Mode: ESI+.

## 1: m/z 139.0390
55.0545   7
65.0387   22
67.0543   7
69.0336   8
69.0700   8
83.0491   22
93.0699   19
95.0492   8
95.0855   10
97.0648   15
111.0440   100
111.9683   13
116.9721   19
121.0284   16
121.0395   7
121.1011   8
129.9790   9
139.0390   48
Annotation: Ion C7H7O3+, likely [M+H]+ of C7H6O3; structure open. Retention time: 0.1 min.
Ranked candidates for C7H6O3 [M+H]+: COC1=CC(=O)C=CC1=O: 0.13; 4-methoxycyclohexa-3,5-diene-1,2-dione, COC1=CC(=O)C(=O)C=C1: 0.09; 3-methoxy-[1,2]benzoquinone, COC1=CC=CC(=O)C1=O: 0.07; 2-hydroxy-5-methylcyclohexa-2,5-diene-1,4-dione, CC1=CC(=O)C(O)=CC1=O: 0.05; 4-(hydroxymethyl)cyclohexa-3,5-diene-1,2-dione, O=C1C=CC(CO)=CC1=O: 0.04; none of these: 0.62
Peak assignments: 139.0390: C7H7O3+ precursor; 121.0284: C7H5O2+ loss of H2O; 111.0440: C6H7O2+ loss of CO; 95.0492: C6H7O+ loss of CO2; 83.0491: C5H7O+ loss of C2O2; 69.0336: C4H5O+ loss of C3H2O2; 67.0543: C5H7+ loss of C2O3; 65.0387: C5H5+ loss of C2H2O3; 55.0545: C4H7+ loss of C3O3

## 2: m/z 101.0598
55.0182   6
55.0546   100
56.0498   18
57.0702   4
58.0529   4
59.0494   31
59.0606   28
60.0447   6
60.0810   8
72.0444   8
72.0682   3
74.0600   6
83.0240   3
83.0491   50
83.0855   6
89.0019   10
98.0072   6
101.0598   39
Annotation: Ion C5H9O2+, likely [M+H]+ of C5H8O2; structure open. Retention time: 0.1 min.
Ranked candidates for C5H8O2 [M+H]+: 5-valerolactone, O=C1CCCCO1: 0.25; pent-2-enoic acid, CCC=CC(=O)O: 0.11; 4-ethyloxetan-2-one, CCC1CC(=O)O1: 0.03; Cyclobutanecarboxylic acid, O=C(O)C1CCC1: 0.03; none of these: 0.58
Peak assignments: 101.0598: C5H9O2+ precursor; 83.0491: C5H7O+ loss of H2O; 59.0494: C3H7O+ loss of C2H2O; 57.0702: C4H9+ loss of CO2; 55.0546: C4H7+ loss of CH2O2; 55.0182: C3H3O+ loss of C2H6O

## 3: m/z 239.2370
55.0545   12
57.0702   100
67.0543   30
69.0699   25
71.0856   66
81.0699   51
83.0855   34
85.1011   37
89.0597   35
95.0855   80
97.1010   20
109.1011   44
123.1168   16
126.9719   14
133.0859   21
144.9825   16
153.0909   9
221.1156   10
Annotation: Ion formula C16H31O+; adduct and structure open. Likely class: Fatty Acyls. Retention time: 0.1 min.
Peak assignments: 123.1168: C9H15+ loss of C7H16O; 109.1011: C8H13+ loss of C8H18O; 97.1010: C7H13+ loss of C9H18O; 95.0855: C7H11+ loss of C9H20O; 85.1011: C6H13+ loss of C10H18O; 83.0855: C6H11+ loss of C10H20O; 81.0699: C6H9+ loss of C10H22O; 71.0856: C5H11+ loss of C11H20O; 69.0699: C5H9+ loss of C11H22O; 67.0543: C5H7+ loss of C11H24O; 57.0702: C4H9+ loss of C12H22O; 55.0545: C4H7+ loss of C12H24O

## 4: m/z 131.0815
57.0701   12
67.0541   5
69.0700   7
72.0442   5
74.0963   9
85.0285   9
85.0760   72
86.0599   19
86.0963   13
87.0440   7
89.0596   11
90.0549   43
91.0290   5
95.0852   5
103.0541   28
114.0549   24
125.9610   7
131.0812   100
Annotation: Ion formula C5H11N2O2+; adduct and structure open. Retention time: 0.1 min.
Peak assignments: 131.0812: C5H11N2O2+ precursor; 114.0549: C5H8NO2+ loss of NH3; 90.0549: C3H8NO2+ loss of C2H3N; 89.0596: C4H9O2+ loss of CH2N2; 87.0440: C4H7O2+ loss of CH4N2; 86.0599: C4H8NO+ loss of CH3NO; 85.0760: C4H9N2+ loss of CH2O2; 85.0285: C4H5O2+ loss of CH6N2; 72.0442: C3H6NO+ loss of C2H5NO; 57.0701: C4H9+ loss of CH2N2O2

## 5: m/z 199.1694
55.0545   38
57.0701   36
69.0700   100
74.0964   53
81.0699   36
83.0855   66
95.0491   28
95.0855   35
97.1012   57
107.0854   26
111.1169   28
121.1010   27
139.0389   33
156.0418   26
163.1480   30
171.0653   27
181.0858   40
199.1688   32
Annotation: Ion formula C12H23O2+; adduct and structure open. Retention time: 0.1 min.
Ranked candidates: 5-Dodecanolide, CCCCCCCC1CCCC(=O)O1 as [M+H]+: 0.30; 3-hydroxylauric acid, CCCCCCCCCC(O)CC(=O)O as [M+H-H2O]+: 0.03; none of these: 0.67
Peak assignments: 199.1688: C12H23O2+ precursor; 163.1480: C12H19+ loss of 2 H2O; 121.1010: C9H13+ loss of C3H10O2; 111.1169: C8H15+ loss of C4H8O2; 107.0854: C8H11+ loss of C4H12O2; 97.1012: C7H13+ loss of C5H10O2; 95.0855: C7H11+ loss of C5H12O2; 95.0491: C6H7O+ loss of C6H16O; 83.0855: C6H11+ loss of C6H12O2; 81.0699: C6H9+ loss of C6H14O2; 69.0700: C5H9+ loss of C7H14O2; 57.0701: C4H9+ loss of C8H14O2; 55.0545: C4H7+ loss of C8H16O2

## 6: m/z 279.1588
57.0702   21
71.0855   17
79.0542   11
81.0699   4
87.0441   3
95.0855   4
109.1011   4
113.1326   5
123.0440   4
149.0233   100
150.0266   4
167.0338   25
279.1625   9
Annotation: Ion formula C16H23O4+; adduct and structure open. Retention time: 0.1 min.
Peak assignments: 167.0338: C8H7O4+ loss of C8H16; 149.0233: C8H5O3+ loss of C8H18O; 113.1326: C8H17+ loss of C8H6O4; 79.0542: C6H7+; 71.0855: C5H11+; 57.0702: C4H9+

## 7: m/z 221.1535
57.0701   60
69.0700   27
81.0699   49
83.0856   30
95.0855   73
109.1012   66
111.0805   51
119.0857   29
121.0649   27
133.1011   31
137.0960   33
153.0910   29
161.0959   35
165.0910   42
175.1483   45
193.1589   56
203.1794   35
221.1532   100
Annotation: Ion formula C14H21O2+; adduct and structure open. Retention time: 0.1 min.
Peak assignments: 221.1532: C14H21O2+ precursor; 193.1589: C13H21O+ loss of CO; 175.1483: C13H19+ loss of CH2O2; 165.0910: C10H13O2+ loss of C4H8; 161.0959: C11H13O+ loss of C3H8O; 153.0910: C9H13O2+ loss of C5H8; 137.0960: C9H13O+ loss of C5H8O; 133.1011: C10H13+ loss of C4H8O2; 121.0649: C8H9O+ loss of C6H12O; 119.0857: C9H11+ loss of C5H10O2; 111.0805: C7H11O+ loss of C7H10O; 109.1012: C8H13+ loss of C6H8O2; 95.0855: C7H11+ loss of C7H10O2; 83.0856: C6H11+ loss of C8H10O2; 81.0699: C6H9+ loss of C8H12O2; 69.0700: C5H9+ loss of C9H12O2; 57.0701: C4H9+ loss of C10H12O2

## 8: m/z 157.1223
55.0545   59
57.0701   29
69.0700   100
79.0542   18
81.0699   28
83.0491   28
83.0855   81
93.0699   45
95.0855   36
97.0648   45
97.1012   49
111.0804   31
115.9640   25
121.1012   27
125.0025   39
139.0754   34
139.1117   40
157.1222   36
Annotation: Ion C9H17O2+, likely [M+H]+ of C9H16O2; structure open. Retention time: 0.1 min.
Ranked candidates for C9H16O2 [M+H]+: Hept-trans-2-en-1-yl acetate, CCCCC=CCOC(C)=O: 0.07; hex-2-en-1-yl propanoate, CCCC=CCOC(=O)CC: 0.06; Delta-nonalactone, CCCCC1CCCC(=O)O1: 0.04; Allyl hexanoate, C=CCOC(=O)CCCCC: 0.03; none of these: 0.80
Peak assignments: 157.1222: C9H17O2+ precursor; 139.1117: C9H15O+ loss of H2O; 121.1012: C9H13+ loss of 2 H2O; 111.0804: C7H11O+ loss of C2H6O; 97.1012: C7H13+ loss of C2H4O2; 97.0648: C6H9O+ loss of C3H8O; 95.0855: C7H11+ loss of C2H6O2; 93.0699: C7H9+ loss of C2H8O2; 83.0855: C6H11+ loss of C3H6O2; 83.0491: C5H7O+ loss of C4H10O; 81.0699: C6H9+ loss of C3H8O2; 79.0542: C6H7+ loss of C3H10O2; 69.0700: C5H9+ loss of C4H8O2; 57.0701: C4H9+ loss of C5H8O2; 55.0545: C4H7+ loss of C5H10O2

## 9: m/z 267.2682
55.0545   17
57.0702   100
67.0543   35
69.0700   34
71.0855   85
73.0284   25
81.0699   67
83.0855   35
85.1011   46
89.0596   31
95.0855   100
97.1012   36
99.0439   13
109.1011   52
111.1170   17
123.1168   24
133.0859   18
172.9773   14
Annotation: Ion formula C18H35O+; adduct and structure open. Retention time: 0.1 min.
Ranked candidates for C18H34O [M+H]+: octadec-1-yn-3-ol, C#CC(O)CCCCCCCCCCCCCCC: 0.05; octadec-1-en-5-one, C=CCCC(=O)CCCCCCCCCCCCC: 0.05; octadec-17-en-6-one, C=CCCCCCCCCCCC(=O)CCCCC: 0.04; none of these: 0.86
Peak assignments: 123.1168: C9H15+ loss of C9H20O; 111.1170: C8H15+ loss of C10H20O; 109.1011: C8H13+ loss of C10H22O; 97.1012: C7H13+ loss of C11H22O; 95.0855: C7H11+ loss of C11H24O; 85.1011: C6H13+ loss of C12H22O; 83.0855: C6H11+ loss of C12H24O; 81.0699: C6H9+ loss of C12H26O; 71.0855: C5H11+ loss of C13H24O; 69.0700: C5H9+ loss of C13H26O; 67.0543: C5H7+; 57.0702: C4H9+; 55.0545: C4H7+

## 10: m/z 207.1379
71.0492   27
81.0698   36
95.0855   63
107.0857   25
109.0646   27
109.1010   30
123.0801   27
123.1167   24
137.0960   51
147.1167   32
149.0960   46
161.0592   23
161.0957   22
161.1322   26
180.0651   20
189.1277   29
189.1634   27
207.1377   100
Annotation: Ion formula C13H19O2+; adduct and structure open. Retention time: 0.1 min.
Peak assignments: 207.1377: C13H19O2+ precursor; 189.1277: C13H17O+ loss of H2O; 161.1322: C12H17+ loss of CH2O2; 161.0957: C11H13O+ loss of C2H6O; 149.0960: C10H13O+ loss of C3H6O; 147.1167: C11H15+ loss of C2H4O2; 137.0960: C9H13O+ loss of C4H6O; 123.1167: C9H15+ loss of C4H4O2; 123.0801: C8H11O+ loss of C5H8O; 109.1010: C8H13+ loss of C5H6O2; 109.0646: C7H9O+ loss of C6H10O; 107.0857: C8H11+ loss of C5H8O2; 95.0855: C7H11+ loss of C6H8O2; 81.0698: C6H9+ loss of C7H10O2; 71.0492: C4H7O+ loss of C9H12O

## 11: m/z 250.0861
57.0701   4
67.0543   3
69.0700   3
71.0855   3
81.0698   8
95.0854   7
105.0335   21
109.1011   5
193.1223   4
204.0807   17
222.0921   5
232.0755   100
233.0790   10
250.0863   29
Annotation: Ion formula C16H12NO2+; adduct and structure open. Retention time: 0.1 min.
Peak assignments: 250.0863: C16H12NO2+ precursor; 232.0755: C16H10NO+ loss of H2O; 222.0921: C15H12NO+ loss of CO; 204.0807: C15H10N+ loss of CH2O2; 105.0335: C7H5O+ loss of C9H7NO

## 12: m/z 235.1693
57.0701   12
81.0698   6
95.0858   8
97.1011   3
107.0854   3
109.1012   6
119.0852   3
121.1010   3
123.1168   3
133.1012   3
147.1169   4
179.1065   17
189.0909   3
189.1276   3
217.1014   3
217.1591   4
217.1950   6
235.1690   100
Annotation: Ion formula C15H23O2+; adduct and structure open. Retention time: 0.1 min.
Peak assignments: 235.1690: C15H23O2+ precursor; 217.1591: C15H21O+ loss of H2O; 189.1276: C13H17O+ loss of C2H6O; 179.1065: C11H15O2+ loss of C4H8; 147.1169: C11H15+ loss of C4H8O2; 133.1012: C10H13+ loss of C5H10O2; 123.1168: C9H15+ loss of C6H8O2; 121.1010: C9H13+ loss of C6H10O2; 119.0852: C9H11+ loss of C6H12O2; 109.1012: C8H13+ loss of C7H10O2; 107.0854: C8H11+ loss of C7H12O2; 97.1011: C7H13+ loss of C8H10O2; 95.0858: C7H11+ loss of C8H12O2; 81.0698: C6H9+ loss of C9H14O2; 57.0701: C4H9+ loss of C11H14O2

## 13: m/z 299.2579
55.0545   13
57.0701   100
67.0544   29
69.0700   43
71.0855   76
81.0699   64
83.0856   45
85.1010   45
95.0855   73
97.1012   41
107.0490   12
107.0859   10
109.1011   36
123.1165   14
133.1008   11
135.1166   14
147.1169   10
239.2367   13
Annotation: Ion formula C18H35O3+; adduct and structure open. Likely class: Glycerolipids. Retention time: 0.1 min.
Peak assignments: 239.2367: C16H31O+ loss of C2H4O2; 147.1169: C11H15+ loss of C7H20O3; 135.1166: C10H15+ loss of C8H20O3; 133.1008: C10H13+ loss of C8H22O3; 123.1165: C9H15+ loss of C9H20O3; 109.1011: C8H13+ loss of C10H22O3; 107.0859: C8H11+ loss of C10H24O3; 107.0490: C7H7O+ loss of C11H28O2; 97.1012: C7H13+; 95.0855: C7H11+; 85.1010: C6H13+; 83.0856: C6H11+; 81.0699: C6H9+; 71.0855: C5H11+; 69.0700: C5H9+; 67.0544: C5H7+; 57.0701: C4H9+; 55.0545: C4H7+

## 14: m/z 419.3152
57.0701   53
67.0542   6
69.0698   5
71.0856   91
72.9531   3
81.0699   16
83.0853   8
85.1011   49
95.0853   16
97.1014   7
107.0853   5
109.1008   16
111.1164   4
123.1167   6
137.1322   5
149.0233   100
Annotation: Ion formula C26H43O4+; adduct and structure open. Retention time: 0.1 min.
Peak assignments: 149.0233: C8H5O3+; 137.1322: C10H17+; 123.1167: C9H15+; 111.1164: C8H15+; 109.1008: C8H13+; 107.0853: C8H11+; 97.1014: C7H13+; 95.0853: C7H11+; 85.1011: C6H13+; 83.0853: C6H11+; 81.0699: C6H9+; 71.0856: C5H11+; 69.0698: C5H9+; 67.0542: C5H7+; 57.0701: C4H9+

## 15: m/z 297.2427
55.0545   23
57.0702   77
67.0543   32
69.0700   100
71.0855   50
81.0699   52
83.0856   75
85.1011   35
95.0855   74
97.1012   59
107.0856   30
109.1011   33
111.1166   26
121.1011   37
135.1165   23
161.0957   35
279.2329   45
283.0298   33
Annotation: Ion formula C18H33O3+; adduct and structure open. Retention time: 0.1 min.
Peak assignments: 279.2329: C18H31O2+ loss of H2O; 161.0957: C11H13O+ loss of C7H20O2; 135.1165: C10H15+ loss of C8H18O3; 121.1011: C9H13+ loss of C9H20O3; 111.1166: C8H15+ loss of C10H18O3; 109.1011: C8H13+ loss of C10H20O3; 107.0856: C8H11+ loss of C10H22O3; 97.1012: C7H13+; 95.0855: C7H11+; 85.1011: C6H13+; 83.0856: C6H11+; 81.0699: C6H9+; 71.0855: C5H11+; 69.0700: C5H9+; 67.0543: C5H7+; 57.0702: C4H9+; 55.0545: C4H7+

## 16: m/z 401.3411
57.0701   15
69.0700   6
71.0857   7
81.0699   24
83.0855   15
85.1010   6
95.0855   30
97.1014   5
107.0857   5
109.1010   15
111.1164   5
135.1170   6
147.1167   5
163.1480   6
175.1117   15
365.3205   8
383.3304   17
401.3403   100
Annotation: Ion formula C27H45O2+; adduct and structure open. Retention time: 0.2 min.
Peak assignments: 401.3403: C27H45O2+ precursor; 383.3304: C27H43O+ loss of H2O; 365.3205: C27H41+ loss of 2 H2O; 175.1117: C12H15O+; 163.1480: C12H19+; 147.1167: C11H15+; 135.1170: C10H15+; 111.1164: C8H15+; 109.1010: C8H13+; 107.0857: C8H11+; 97.1014: C7H13+; 95.0855: C7H11+; 85.1010: C6H13+; 83.0855: C6H11+; 81.0699: C6H9+; 71.0857: C5H11+; 69.0700: C5H9+; 57.0701: C4H9+

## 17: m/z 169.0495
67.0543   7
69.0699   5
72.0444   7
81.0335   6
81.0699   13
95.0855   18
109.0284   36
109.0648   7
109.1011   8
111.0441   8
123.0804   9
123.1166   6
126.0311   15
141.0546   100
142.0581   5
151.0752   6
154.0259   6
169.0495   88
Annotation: Ion C8H9O4+, likely [M+H]+ of C8H8O4; structure open. Retention time: 0.2 min.
Ranked candidates for C8H8O4 [M+H]+: 2,6-Dimethoxyquinone, COC1=CC(=O)C=C(OC)C1=O: 0.16; 2,5-Dimethoxy-1,4-benzoquinone, COC1=CC(=O)C(OC)=CC1=O: 0.13; 3,5-dimethoxycyclohexa-3,5-diene-1,2-dione, COC1=CC(=O)C(=O)C(OC)=C1: 0.04; 4,5-dimethoxycyclohexa-3,5-diene-1,2-dione, COC1=CC(=O)C(=O)C=C1OC: 0.03; none of these: 0.64
Peak assignments: 169.0495: C8H9O4+ precursor; 141.0546: C7H9O3+ loss of CO; 126.0311: C6H6O3+•; 111.0441: C6H7O2+ loss of C2H2O2; 109.0284: C6H5O2+ loss of C2H4O2; 81.0699: C6H9+ loss of C2O4; 81.0335: C5H5O+ loss of C3H4O3; 69.0699: C5H9+ loss of C3O4; 67.0543: C5H7+ loss of C3H2O4

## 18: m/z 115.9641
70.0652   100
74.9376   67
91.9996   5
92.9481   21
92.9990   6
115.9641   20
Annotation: No confident match or formula. Retention time: 0.2 min.

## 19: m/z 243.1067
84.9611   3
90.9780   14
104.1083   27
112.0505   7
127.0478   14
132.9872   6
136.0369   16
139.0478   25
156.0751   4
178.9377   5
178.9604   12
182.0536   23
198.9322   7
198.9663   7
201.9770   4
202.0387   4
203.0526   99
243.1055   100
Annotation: No confident match or formula. Retention time: 0.3 min.

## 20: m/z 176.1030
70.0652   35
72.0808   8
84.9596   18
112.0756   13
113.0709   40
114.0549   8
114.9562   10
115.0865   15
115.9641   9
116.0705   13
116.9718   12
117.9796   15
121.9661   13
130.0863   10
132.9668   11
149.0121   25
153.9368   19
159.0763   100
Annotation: Ion C6H14N3O3+, likely [M+H]+ of C6H13N3O3; structure open. Retention time: 0.4 min.
Ranked candidates for C6H13N3O3 [M+H]+: Citrulline, NC(=O)NCCCC(N)C(=O)O: 0.35; none of these: 0.65
Peak assignments: 159.0763: C6H11N2O3+ loss of NH3; 116.0705: C5H10NO2+ loss of CH4N2O; 115.0865: C5H11N2O+ loss of CH3NO2; 114.0549: C5H8NO2+ loss of CH6N2O; 113.0709: C5H9N2O+ loss of CH5NO2; 72.0808: C4H10N+ loss of C2H4N2O3; 70.0652: C4H8N+ loss of C2H6N2O3

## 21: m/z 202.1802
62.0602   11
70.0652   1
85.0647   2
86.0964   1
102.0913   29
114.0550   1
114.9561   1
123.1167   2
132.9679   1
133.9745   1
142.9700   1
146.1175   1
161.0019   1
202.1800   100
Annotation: C11H23NO2, [M+H]+: 4-Hydroxy-1-(2-hydroxyethyl)-2,2,6,6-tetramethylpiperidine or an isomer (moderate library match). CC1(C)CC(O)CC(C)(C)N1CCO. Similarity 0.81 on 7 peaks. Retention time: 0.4 min.
Peak assignments: 202.1800: C11H24NO2+ precursor; 146.1175: C7H16NO2+ loss of C4H8; 123.1167: C9H15+ loss of C2H9NO2; 102.0913: C5H12NO+ loss of C6H12O; 85.0647: C5H9O+ loss of C6H15NO; 62.0602: C2H8NO+ loss of C9H16O

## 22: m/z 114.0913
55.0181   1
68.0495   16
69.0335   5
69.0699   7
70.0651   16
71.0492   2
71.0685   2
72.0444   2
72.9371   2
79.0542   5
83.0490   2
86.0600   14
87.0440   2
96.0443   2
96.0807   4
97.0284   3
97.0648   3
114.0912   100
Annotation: Ion formula C6H12NO+; adduct and structure open. Retention time: 0.4 min.
Peak assignments: 114.0912: C6H12NO+ precursor; 97.0648: C6H9O+ loss of NH3; 96.0807: C6H10N+ loss of H2O; 86.0600: C4H8NO+ loss of C2H4; 83.0490: C5H7O+ loss of CH5N; 79.0542: C6H7+ loss of H2O + NH3; 72.0444: C3H6NO+ loss of C3H6; 71.0492: C4H7O+ loss of C2H5N; 70.0651: C4H8N+ loss of C2H4O; 69.0699: C5H9+ loss of CH3NO; 69.0335: C4H5O+ loss of C2H7N; 68.0495: C4H6N+ loss of C2H6O; 55.0181: C3H3O+ loss of C3H9N

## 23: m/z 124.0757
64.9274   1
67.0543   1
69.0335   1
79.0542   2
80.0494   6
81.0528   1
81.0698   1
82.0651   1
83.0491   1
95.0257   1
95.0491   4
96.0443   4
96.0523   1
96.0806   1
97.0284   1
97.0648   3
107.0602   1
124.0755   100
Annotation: Ion formula C7H10NO+; adduct and structure open. Retention time: 0.4 min.
Peak assignments: 124.0755: C7H10NO+ precursor; 97.0648: C6H9O+ loss of HCN; 96.0806: C6H10N+ loss of CO; 96.0443: C5H6NO+ loss of C2H4; 95.0491: C6H7O+ loss of CH3N; 83.0491: C5H7O+ loss of C2H3N; 82.0651: C5H8N+ loss of C2H2O; 81.0698: C6H9+ loss of HNCO; 80.0494: C5H6N+ loss of C2H4O; 79.0542: C6H7+ loss of CH3NO; 69.0335: C4H5O+ loss of C3H5N; 67.0543: C5H7+ loss of C2H3NO

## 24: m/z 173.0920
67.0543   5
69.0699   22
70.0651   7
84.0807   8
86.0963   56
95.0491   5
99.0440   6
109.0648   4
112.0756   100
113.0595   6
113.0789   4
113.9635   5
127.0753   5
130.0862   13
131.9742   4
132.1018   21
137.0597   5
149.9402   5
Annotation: Ion formula C7H13N2O3+; adduct and structure open. Retention time: 0.4 min.
Peak assignments: 130.0862: C6H12NO2+ loss of HNCO; 113.0595: C6H9O2+ loss of CH4N2O; 112.0756: C6H10NO+ loss of CH3NO2; 99.0440: C5H7O2+ loss of C2H6N2O; 95.0491: C6H7O+ loss of CH6N2O2; 86.0963: C5H12N+ loss of C2HNO3; 84.0807: C5H10N+ loss of C2H3NO3; 70.0651: C4H8N+ loss of C3H5NO3; 69.0699: C5H9+ loss of C2H4N2O3; 67.0543: C5H7+ loss of C2H6N2O3

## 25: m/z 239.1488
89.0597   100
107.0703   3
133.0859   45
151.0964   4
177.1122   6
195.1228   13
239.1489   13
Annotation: Ion formula C10H23O6+; adduct and structure open. Likely class: Organooxygen compounds. Retention time: 0.4 min.
Peak assignments: 239.1489: C10H23O6+ precursor; 195.1228: C8H19O5+ loss of C2H4O; 177.1122: C8H17O4+ loss of C2H6O2; 151.0964: C6H15O4+ loss of C4H8O2; 133.0859: C6H13O3+ loss of C4H10O3; 89.0597: C4H9O2+ loss of C6H14O4

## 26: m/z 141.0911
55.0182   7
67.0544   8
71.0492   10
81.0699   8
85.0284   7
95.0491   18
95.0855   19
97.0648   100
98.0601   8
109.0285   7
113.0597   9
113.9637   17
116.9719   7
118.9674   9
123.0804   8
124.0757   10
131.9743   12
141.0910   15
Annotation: Ion formula C8H13O2+; adduct and structure open. Retention time: 0.5 min.
Peak assignments: 141.0910: C8H13O2+ precursor; 123.0804: C8H11O+ loss of H2O; 113.0597: C6H9O2+ loss of C2H4; 97.0648: C6H9O+ loss of C2H4O; 95.0855: C7H11+ loss of CH2O2; 95.0491: C6H7O+ loss of C2H6O; 85.0284: C4H5O2+ loss of C4H8; 81.0699: C6H9+ loss of C2H4O2; 71.0492: C4H7O+ loss of C4H6O; 67.0544: C5H7+ loss of C3H6O2; 55.0182: C3H3O+ loss of C5H10O

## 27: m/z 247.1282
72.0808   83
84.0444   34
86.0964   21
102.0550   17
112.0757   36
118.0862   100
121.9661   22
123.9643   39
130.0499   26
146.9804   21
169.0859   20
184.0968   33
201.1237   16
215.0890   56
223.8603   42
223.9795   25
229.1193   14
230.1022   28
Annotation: Ion C10H19N2O5+, likely [M+H]+ of C10H18N2O5; structure open. Retention time: 0.5 min.
Ranked candidates for C10H18N2O5 [M+H]+: gamma-glutamylvaline, CC(C)C(NC(=O)CCC(N)C(=O)O)C(=O)O: 0.34; 2-amino-5-[[(1S)-1-carboxybutyl]amino]-5-oxopentanoic acid, CCCC(NC(=O)CCC(N)C(=O)O)C(=O)O: 0.10; H-glu-val-oh, CC(C)C(NC(=O)C(N)CCC(=O)O)C(=O)O: 0.03; none of these: 0.53
Peak assignments: 230.1022: C10H16NO5+ loss of NH3; 201.1237: C9H17N2O3+ loss of CH2O2; 184.0968: C9H14NO3+ loss of CH5NO2; 169.0859: C9H13O3+ loss of CH6N2O2; 130.0499: C5H8NO3+ loss of C5H11NO2; 118.0862: C5H12NO2+ loss of C5H7NO3; 112.0757: C6H10NO+ loss of C4H9NO4; 102.0550: C4H8NO2+ loss of C6H11NO3; 86.0964: C5H12N+ loss of C5H7NO5; 84.0444: C4H6NO+ loss of C6H13NO4; 72.0808: C4H10N+ loss of C6H9NO5

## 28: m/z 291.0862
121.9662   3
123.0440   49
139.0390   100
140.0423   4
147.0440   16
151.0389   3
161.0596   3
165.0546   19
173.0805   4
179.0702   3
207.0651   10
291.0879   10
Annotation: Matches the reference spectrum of epicatechin. Formula C15H14O6, ion [M+H]+, structure C1(O)Cc2c(O)cc(O)cc2OC1c1ccc(O)c(O)c1. Could also be 3`,4,4`,5,7-Pentahydroxyflavan (Oc1cc(O)c2c(c1)OC(c1ccc(O)c(O)c1)CC2O). Retention time: 0.5 min.
Peak assignments: 291.0879: C15H15O6+ precursor; 207.0651: C11H11O4+ loss of C4H4O2; 179.0702: C10H11O3+ loss of C5H4O3; 165.0546: C9H9O3+ loss of C6H6O3; 161.0596: C10H9O2+ loss of C5H6O4; 151.0389: C8H7O3+ loss of C7H8O3; 147.0440: C9H7O2+ loss of C6H8O4; 139.0390: C7H7O3+ loss of C8H8O3; 123.0440: C7H7O2+ loss of C8H8O4

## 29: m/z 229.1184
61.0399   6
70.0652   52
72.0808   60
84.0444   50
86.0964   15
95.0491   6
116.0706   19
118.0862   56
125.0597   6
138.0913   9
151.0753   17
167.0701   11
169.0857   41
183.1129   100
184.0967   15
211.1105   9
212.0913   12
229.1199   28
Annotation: Ion C10H17N2O4+, likely [M+H]+ of C10H16N2O4; structure open. Likely class: Carboxylic acids and derivatives. Retention time: 0.5 min.
Ranked candidates for C10H16N2O4 [M+H]+: Pyroglutamylvaline, CC(C)C(NC(=O)C1CCC(=O)N1)C(=O)O: 0.30; 3-(3,6-dioxo-5-propan-2-ylpiperazin-2-yl)propanoic acid, CC(C)C1NC(=O)C(CCC(=O)O)NC1=O: 0.05; none of these: 0.65
Peak assignments: 229.1199: C10H17N2O4+ precursor; 212.0913: C10H14NO4+ loss of NH3; 184.0967: C9H14NO3+ loss of CH3NO; 183.1129: C9H15N2O2+ loss of CH2O2; 169.0857: C9H13O3+ loss of CH4N2O; 167.0701: C9H11O3+ loss of CH6N2O; 151.0753: C9H11O2+ loss of CH6N2O2; 138.0913: C8H12NO+ loss of C2H5NO3; 125.0597: C7H9O2+ loss of C3H8N2O2; 118.0862: C5H12NO2+ loss of C5H5NO2; 116.0706: C5H10NO2+ loss of C5H7NO2; 95.0491: C6H7O+ loss of C4H10N2O3; 86.0964: C5H12N+ loss of C5H5NO4; 84.0444: C4H6NO+ loss of C6H11NO3; 72.0808: C4H10N+ loss of C6H7NO4; 70.0652: C4H8N+ loss of C6H9NO4

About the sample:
Source given for the study: built environment
Instrument: Q Exactive
Extract: 50% ethanol
Surface location: building_door_handle
Setting: teaching building
Method: C18 positive ESI Q Exactive Plus
Material: metal surface swab
Study: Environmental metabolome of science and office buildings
Tags: built environment
